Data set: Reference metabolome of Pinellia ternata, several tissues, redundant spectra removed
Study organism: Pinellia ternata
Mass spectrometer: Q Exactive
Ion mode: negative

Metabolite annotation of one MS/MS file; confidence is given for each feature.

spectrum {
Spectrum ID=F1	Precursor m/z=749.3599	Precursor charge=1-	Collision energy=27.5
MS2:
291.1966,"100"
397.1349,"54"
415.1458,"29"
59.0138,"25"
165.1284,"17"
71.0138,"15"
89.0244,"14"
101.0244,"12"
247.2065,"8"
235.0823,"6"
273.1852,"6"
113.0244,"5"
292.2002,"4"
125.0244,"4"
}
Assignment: Ion formula C35H57O17-; adduct and structure open.
Peak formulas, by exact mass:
- 415.1458 C15H27O13-
- 397.1349 C15H25O12-
- 291.1966 C18H27O3-
- 247.2065 C17H27O-
- 235.0823 C9H15O7-
- 165.1284 C11H17O-
- 125.0244 C6H5O3-
- 113.0244 C5H5O3-
- 101.0244 C4H5O3-
- 89.0244 C3H5O3-
- 71.0138 C3H3O2-
- 59.0138 C2H3O2-

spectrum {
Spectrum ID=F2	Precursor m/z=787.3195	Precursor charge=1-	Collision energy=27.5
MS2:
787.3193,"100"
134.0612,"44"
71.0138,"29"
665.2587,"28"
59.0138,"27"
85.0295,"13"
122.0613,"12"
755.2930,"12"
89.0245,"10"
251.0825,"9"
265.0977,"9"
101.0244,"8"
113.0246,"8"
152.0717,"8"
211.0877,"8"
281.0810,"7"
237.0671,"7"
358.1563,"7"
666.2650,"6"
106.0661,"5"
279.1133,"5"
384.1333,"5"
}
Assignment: Ion C41H47N4O12-, likely [M-H]- of C41H48N4O12; structure open.
Peak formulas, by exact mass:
- 787.3193 C41H47N4O12- (precursor)
- 755.2930 C40H43N4O11-
- 665.2587 C34H39N3O11-•
- 384.1333 C20H20N2O6-•
- 358.1563 C22H20N3O2-
- 281.0810 C15H11N3O3-•
- 265.0977 C16H13N2O2-
- 251.0825 C15H11N2O2-
- 237.0671 C14H9N2O2-
- 211.0877 C13H11N2O-
- 152.0717 C8H10NO2-
- 134.0612 C8H8NO-
- 122.0613 C7H8NO-
- 113.0246 C5H5O3-
- 106.0661 C7H8N-
- 101.0244 C4H5O3-
- 89.0245 C3H5O3-
- 85.0295 C4H5O2-
- 71.0138 C3H3O2-
- 59.0138 C2H3O2-

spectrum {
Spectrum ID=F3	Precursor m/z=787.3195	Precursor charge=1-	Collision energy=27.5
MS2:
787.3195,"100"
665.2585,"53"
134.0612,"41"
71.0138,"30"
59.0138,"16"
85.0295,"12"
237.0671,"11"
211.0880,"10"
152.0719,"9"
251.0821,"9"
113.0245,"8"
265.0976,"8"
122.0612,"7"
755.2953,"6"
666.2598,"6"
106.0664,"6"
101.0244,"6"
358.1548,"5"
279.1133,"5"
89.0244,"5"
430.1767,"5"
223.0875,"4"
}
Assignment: Ion C41H47N4O12-, likely [M-H]- of C41H48N4O12; structure open.
Peak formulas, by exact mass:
- 787.3195 C41H47N4O12- (precursor)
- 755.2953 C40H43N4O11-
- 665.2585 C34H39N3O11-•
- 430.1767 C25H24N3O4-
- 358.1548 C19H22N2O5-•
- 279.1133 C17H15N2O2-
- 265.0976 C16H13N2O2-
- 251.0821 C15H11N2O2-
- 237.0671 C14H9N2O2-
- 223.0875 C14H11N2O-
- 211.0880 C13H11N2O-
- 152.0719 C8H10NO2-
- 134.0612 C8H8NO-
- 122.0612 C7H8NO-
- 113.0245 C5H5O3-
- 106.0664 C7H8N-
- 101.0244 C4H5O3-
- 89.0244 C3H5O3-
- 85.0295 C4H5O2-
- 71.0138 C3H3O2-
- 59.0138 C2H3O2-

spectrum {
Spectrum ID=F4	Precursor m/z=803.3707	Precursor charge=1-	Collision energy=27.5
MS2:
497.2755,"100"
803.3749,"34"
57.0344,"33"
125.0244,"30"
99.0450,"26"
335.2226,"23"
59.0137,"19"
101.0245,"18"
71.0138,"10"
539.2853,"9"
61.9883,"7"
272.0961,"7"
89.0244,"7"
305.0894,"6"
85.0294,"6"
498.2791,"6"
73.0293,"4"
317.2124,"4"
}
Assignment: Ion C38H59O18-, likely [M-H]- of C38H60O18; structure open.
Peak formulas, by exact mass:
- 803.3749 C38H59O18- (precursor)
- 539.2853 C28H43O10-
- 497.2755 C26H41O9-
- 335.2226 C20H31O4-
- 317.2124 C20H29O3-
- 125.0244 C6H5O3-
- 101.0245 C4H5O3-
- 99.0450 C5H7O2-
- 89.0244 C3H5O3-
- 85.0294 C4H5O2-
- 73.0293 C3H5O2-
- 71.0138 C3H3O2-
- 59.0137 C2H3O2-
- 57.0344 C3H5O-
